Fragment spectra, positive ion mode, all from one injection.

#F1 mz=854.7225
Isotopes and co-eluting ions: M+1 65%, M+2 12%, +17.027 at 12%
109.101,100 = C8H13+
67.055,83 = C5H7+
81.070,77 = C6H9+
599.503,76 = C39H67O4+
557.456,53 = C36H61O4+
95.086,51 = C7H11+
337.273,38 = C21H37O3+
123.116,27 = C9H15+
203.179,23 = C15H23+
93.070,22 = C7H9+
What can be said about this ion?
Lipid: TG 51:6 (C54H92O6, [M+NH4]+). It comes off at 15.1 min. CE 40.

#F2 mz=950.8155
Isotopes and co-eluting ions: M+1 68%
74.097,100
102.128,86
88.113,41
85.102,22 = C6H13+
75.100,9
484.763,4
100.912,4
728.087,4
894.360,4
71.086,3
Which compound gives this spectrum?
Ion formula C61H108NO6+; adduct and structure open. Estimated probability 0.96. It comes off at 15.3 min. CE 40.

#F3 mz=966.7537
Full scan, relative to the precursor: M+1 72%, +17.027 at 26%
91.055,100 = C7H7+
621.485,93
67.055,79 = C5H7+
81.071,75 = C6H9+
79.055,64 = C6H7+
93.070,58 = C7H9+
105.070,45 = C8H9+
95.086,42 = C7H11+
131.085,40 = C10H11+
119.086,39 = C9H11+
Annotation?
Ion formula C63H100NO6+; adduct and structure open. Estimated probability 1.00. It comes off at 14.9 min. CE 40.

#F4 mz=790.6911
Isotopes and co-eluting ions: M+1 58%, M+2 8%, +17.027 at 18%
184.073,100 = C9H12O4+•
493.423,96
81.070,76 = C6H9+
67.055,73 = C5H7+
95.086,67 = C7H11+
491.407,56
519.440,47 = C33H59O4+
601.518,39 = C39H69O4+
69.071,35 = C5H9+
573.486,32 = C37H65O4+
Best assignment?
The ion is best explained as C49H92NO6+. It comes off at 15.1 min. CE 40.

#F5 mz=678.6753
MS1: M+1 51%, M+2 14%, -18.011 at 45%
264.268,100 = C18H34N+
82.066,21 = C5H8N+
88.112,20 = C5H14N+
292.299,12 = C20H38N+
282.279,11 = C18H36NO+
660.661,10
252.267,8
79.055,7 = C6H7+
89.060,7
67.055,7 = C5H7+
Annotation?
Head-group and chain ions give ceramide: Cer 18:1;O2/26:0, C44H87NO3, [M+H]+. Double-bond positions are not determined. It comes off at 15.1 min. CE 40.

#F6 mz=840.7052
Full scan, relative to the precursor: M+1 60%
81.070,100 = C6H9+
67.055,86 = C5H7+
599.503,70 = C39H67O4+
95.086,62 = C7H11+
543.438,60
79.055,48 = C6H7+
93.070,36 = C7H9+
91.055,34 = C7H7+
109.101,27 = C8H13+
107.086,27 = C8H11+
What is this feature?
Lipid: TG 50:6 (C53H90O6, [M+NH4]+). It comes off at 15.0 min. CE 40.

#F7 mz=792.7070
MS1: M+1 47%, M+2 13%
495.439,100
547.471,83 = C35H63O4+
81.070,60 = C6H9+
67.055,59 = C5H7+
95.086,58 = C7H11+
519.439,57 = C33H59O4+
575.502,47 = C37H67O4+
57.071,46 = C4H9+
71.086,31 = C5H11+
109.101,28 = C8H13+
Identity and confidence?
triacylglycerol; TG 46:2; C49H90O6; [M+NH4]+. It comes off at 15.5 min. CE 40.

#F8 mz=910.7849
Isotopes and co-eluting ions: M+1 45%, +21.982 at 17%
88.113,100
623.502,12 = C41H67O4+
74.097,8
81.070,7 = C6H9+
67.055,6 = C5H7+
277.215,5
651.537,4 = C43H71O4+
91.055,4 = C7H7+
95.086,3
102.128,3
What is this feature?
Ion formula C58H104NO6+; adduct and structure open. Likely class: Glycerolipids. Estimated probability 0.96. It comes off at 15.2 min. CE 40.

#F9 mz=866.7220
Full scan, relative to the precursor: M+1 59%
521.455,100 = C33H61O4+
67.055,54 = C5H7+
81.070,49 = C6H9+
91.055,44 = C7H7+
79.055,42 = C6H7+
95.086,39 = C7H11+
93.070,31 = C7H9+
623.502,30 = C41H67O4+
69.071,22 = C5H9+
105.070,21 = C8H9+
Identity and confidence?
Level 3: TG 52:7 | C55H92O6 | [M+NH4]+. It comes off at 15.3 min. CE 40.

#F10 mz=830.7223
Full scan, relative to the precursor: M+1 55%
109.101,100 = C8H13+
81.070,92 = C6H9+
67.055,84 = C5H7+
95.086,76 = C7H11+
184.073,72 = C9H12O4+•
575.501,66
533.455,65
123.117,33 = C9H15+
557.458,32 = C36H61O4+
93.070,32 = C7H9+
What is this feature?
The ion is best explained as C52H96NO6+. It comes off at 15.4 min. CE 40.

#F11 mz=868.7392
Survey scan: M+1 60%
523.470,100 = C33H63O4+
95.086,30 = C7H11+
91.055,26 = C7H7+
595.471,26 = C39H63O4+
81.070,26 = C6H9+
67.055,25 = C5H7+
623.502,24 = C41H67O4+
71.086,21 = C5H11+
79.055,16 = C6H7+
109.101,12 = C8H13+
Which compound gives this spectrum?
Lipid: TG 52:6 (C55H94O6, [M+NH4]+). It comes off at 15.6 min. CE 40.

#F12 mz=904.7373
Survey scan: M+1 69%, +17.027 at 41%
109.101,100 = C8H13+
81.070,94 = C6H9+
67.055,88 = C5H7+
649.518,82 = C43H69O4+
559.471,80 = C36H63O4+
95.086,59 = C7H11+
91.055,49 = C7H7+
93.070,45 = C7H9+
79.055,44 = C6H7+
339.289,43 = C21H39O3+
Identity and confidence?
Ion formula C58H98NO6+; adduct and structure open. Estimated probability 0.98. It comes off at 15.1 min. CE 40.

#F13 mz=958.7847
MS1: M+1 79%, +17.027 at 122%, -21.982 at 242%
613.519,100 = C40H69O4+
67.055,84 = C5H7+
91.055,73 = C7H7+
81.070,71 = C6H9+
79.055,54 = C6H7+
93.070,50 = C7H9+
95.086,45 = C7H11+
105.070,35 = C8H9+
131.085,34 = C10H11+
119.086,33 = C9H11+
What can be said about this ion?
Likely formula C62H100O6 ([M+NH4]+, ion C62H104NO6+). Likely class: Glycerolipids. Estimated probability 0.98. It comes off at 15.5 min. CE 40.

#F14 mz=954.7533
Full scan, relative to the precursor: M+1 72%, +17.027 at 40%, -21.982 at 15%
609.487,100 = C40H65O4+
91.055,62 = C7H7+
81.070,50 = C6H9+
67.055,46 = C5H7+
88.113,34
105.070,32 = C8H9+
79.055,32 = C6H7+
95.086,27 = C7H11+
93.070,26 = C7H9+
117.070,24 = C9H9+
Best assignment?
Ion formula C62H100NO6+; adduct and structure open. Likely class: Glycerolipids. Estimated probability 1.00. It comes off at 15.2 min. CE 40.

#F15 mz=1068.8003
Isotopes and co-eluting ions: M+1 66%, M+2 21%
91.055,100 = C7H7+
723.535,69 = C49H71O4+
79.055,56 = C6H7+
131.085,46 = C10H11+
117.070,44 = C9H9+
105.070,42 = C8H9+
93.070,40 = C7H9+
695.499,34
119.086,33 = C9H11+
81.070,32 = C6H9+
What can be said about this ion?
The ion is best explained as C71H106NO6+. It comes off at 15.1 min. CE 40.

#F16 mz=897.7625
84.081,100 = C5H10N+
81.070,89 = C6H9+
102.092,61 = C5H12NO+
67.055,58 = C5H7+
202.107,57 = C9H16NO4+
599.493,40 = C38H65NO4+•
123.117,40 = C9H15+
145.049,37 = C6H9O4+
95.086,35 = C7H11+
600.498,34 = C38H66NO4+
What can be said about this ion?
Ion formula C56H101N2O6+; adduct and structure open. This ion alone may not settle the call. Estimated probability 0.95. It comes off at 15.3 min. CE 40.

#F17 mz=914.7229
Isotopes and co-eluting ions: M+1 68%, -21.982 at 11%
91.055,100 = C7H7+
595.472,69 = C39H63O4+
67.055,66 = C5H7+
79.055,65 = C6H7+
569.455,64 = C37H61O4+
81.070,55 = C6H9+
93.070,49 = C7H9+
105.070,46 = C8H9+
131.085,46 = C10H11+
117.070,46 = C9H9+
Best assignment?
Lipid: TG 56:11 (C59H92O6, [M+NH4]+). It comes off at 14.9 min. CE 40.

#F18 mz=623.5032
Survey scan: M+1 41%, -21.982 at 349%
67.055,100 = C5H7+
81.070,79 = C6H9+
91.055,75 = C7H7+
337.273,68 = C21H37O3+
623.503,64 = C41H67O4+ precursor
95.086,55 = C7H11+
79.055,51 = C6H7+
105.070,38 = C8H9+
93.070,37 = C7H9+
69.071,28 = C5H9+
What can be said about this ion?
Ion formula C41H67O4+; adduct and structure open. Likely class: Glycerolipids. Estimated probability 0.97. It comes off at 15.2 min. CE 40.

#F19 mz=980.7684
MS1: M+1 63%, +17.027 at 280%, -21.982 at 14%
635.502,100 = C42H67O4+
91.055,62 = C7H7+
79.055,38 = C6H7+
81.070,32 = C6H9+
93.070,30 = C7H9+
95.086,26 = C7H11+
105.070,25 = C8H9+
88.113,21
131.085,21 = C10H11+
117.070,21 = C9H9+
What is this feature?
Ion formula C64H102NO6+; adduct and structure open. Likely class: Glycerolipids. Estimated probability 1.00. It comes off at 15.2 min. CE 40.

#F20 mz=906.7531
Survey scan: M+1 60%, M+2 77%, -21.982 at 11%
561.487,100 = C36H65O4+
81.070,49 = C6H9+
67.055,49 = C5H7+
95.086,40 = C7H11+
91.055,32 = C7H7+
79.055,29 = C6H7+
93.070,22 = C7H9+
647.502,20 = C43H67O4+
609.487,20 = C40H65O4+
105.070,18 = C8H9+
Annotation?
Lipid: TG 55:8 (C58H96O6, [M+NH4]+). It comes off at 15.4 min. CE 40.

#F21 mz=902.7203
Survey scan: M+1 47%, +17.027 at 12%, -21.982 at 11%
647.503,100 = C43H67O4+
81.070,70 = C6H9+
67.055,58 = C5H7+
95.086,34 = C7H11+
91.055,34 = C7H7+
79.055,31 = C6H7+
93.070,21 = C7H9+
557.456,20 = C36H61O4+
105.070,20 = C8H9+
221.190,19 = C15H25O+
Which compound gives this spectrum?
Likely formula C58H92O6 ([M+NH4]+, ion C58H96NO6+). Likely class: Glycerolipids. Estimated probability 0.93. It comes off at 15.0 min. CE 40.

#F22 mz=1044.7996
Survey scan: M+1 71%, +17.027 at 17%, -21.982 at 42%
91.055,100 = C7H7+
699.533,65 = C47H71O4+
697.518,54
79.055,53
105.070,43 = C8H9+
131.085,42 = C10H11+
93.070,40 = C7H9+
117.070,37 = C9H9+
81.070,35
119.086,28 = C9H11+
Identity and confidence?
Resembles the [M+NH4]+ spectrum of TG 60:12 (m/z 968.7702); the precursor differs by +C6H4. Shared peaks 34, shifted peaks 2. Formula C69H102O6, [M+NH4]+. The link is tentative. It comes off at 15.1 min. CE 40.

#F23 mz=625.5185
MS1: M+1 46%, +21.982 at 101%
625.518,100 = C41H69O4+ precursor
67.055,96 = C5H7+
81.070,86 = C6H9+
95.086,57 = C7H11+
93.070,56 = C7H9+
79.055,56 = C6H7+
91.055,41 = C7H7+
107.086,25 = C8H11+
69.071,21 = C5H9+
55.055,21 = C4H7+
What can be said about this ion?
Ion formula C41H69O4+; adduct and structure open. Estimated probability 0.99. It comes off at 15.2 min. CE 40.

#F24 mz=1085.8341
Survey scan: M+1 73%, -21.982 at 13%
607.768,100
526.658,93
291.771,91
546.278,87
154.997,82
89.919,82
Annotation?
Unassigned. It comes off at 15.0 min. CE 40.

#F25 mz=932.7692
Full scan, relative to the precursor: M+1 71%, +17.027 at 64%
587.503,100 = C38H67O4+
67.055,67 = C5H7+
81.070,63 = C6H9+
95.086,51 = C7H11+
91.055,46 = C7H7+
79.055,45 = C6H7+
93.070,38 = C7H9+
105.070,28 = C8H9+
69.071,24 = C5H9+
131.086,21 = C10H11+
Identity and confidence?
Lipid: TG 57:9 (C60H98O6, [M+NH4]+). It comes off at 15.5 min. CE 40.

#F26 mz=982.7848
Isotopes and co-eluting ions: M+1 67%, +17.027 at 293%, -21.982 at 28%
637.518,100 = C42H69O4+
102.128,81
91.055,54 = C7H7+
79.055,27 = C6H7+
81.070,26 = C6H9+
85.102,25 = C6H13+
105.070,23 = C8H9+
131.085,22 = C10H11+
95.086,21 = C7H11+
93.070,21 = C7H9+
Identity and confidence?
Ion formula C64H104NO6+; adduct and structure open. Estimated probability 0.99. It comes off at 15.6 min. CE 40.

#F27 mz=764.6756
102.128,100
60.082,8
81.071,4 = C6H9+
467.407,4
491.409,4
67.055,3
95.086,3
57.071,3
88.112,2
69.071,2
Which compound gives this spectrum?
Ion formula C47H90NO6+; adduct and structure open. Likely class: Glycerolipids. Estimated probability 0.90. It comes off at 15.1 min. CE 40.

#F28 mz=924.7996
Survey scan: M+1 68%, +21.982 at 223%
74.097,100 = C4H12N+
81.070,22 = C6H9+
67.055,20 = C5H7+
578.517,16
95.086,14 = C7H11+
577.512,13
91.055,10 = C7H7+
79.055,9 = C6H7+
93.070,9 = C7H9+
69.070,9 = C5H9+
Best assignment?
Ion formula C57H107NNaO6+; adduct and structure open. This ion alone may not settle the call. Estimated probability 0.95. It comes off at 15.6 min. CE 40.

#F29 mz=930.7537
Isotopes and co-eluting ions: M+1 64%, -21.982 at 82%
585.486,100 = C38H65O4+
81.070,74 = C6H9+
67.055,73 = C5H7+
79.055,58 = C6H7+
91.055,56 = C7H7+
95.086,42 = C7H11+
93.070,40 = C7H9+
105.070,34 = C8H9+
107.086,25 = C8H11+
119.086,25 = C9H11+
What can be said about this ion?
Ion formula C60H100NO6+; adduct and structure open. Likely class: Glycerolipids. Estimated probability 0.95. It comes off at 15.2 min. CE 40.

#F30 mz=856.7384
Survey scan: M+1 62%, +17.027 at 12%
109.101,100 = C8H13+
81.070,90 = C6H9+
601.518,83 = C39H69O4+
67.055,78 = C5H7+
95.086,57 = C7H11+
559.471,51 = C36H63O4+
69.071,33 = C5H9+
557.456,32 = C36H61O4+
93.070,29 = C7H9+
79.055,26 = C6H7+
What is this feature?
Level 3: TG 51:5 | C54H94O6 | [M+NH4]+. It comes off at 15.4 min. CE 40.

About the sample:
Organism or sample type: Mus musculus
Mass spectrometer: Thermo Q Exactive Plus Orbitrap
This injection: material: heart; treatment: transverse aortic constriction; time: 3 days post-surgery; genotype: Fgf21 floxed control (wild type); method: positive ion mode, reversed phase C18; chromatography: Reversed phase; ACQUITY UPLC CSH C18 (100 x 2.1mm,1.7um)
Project: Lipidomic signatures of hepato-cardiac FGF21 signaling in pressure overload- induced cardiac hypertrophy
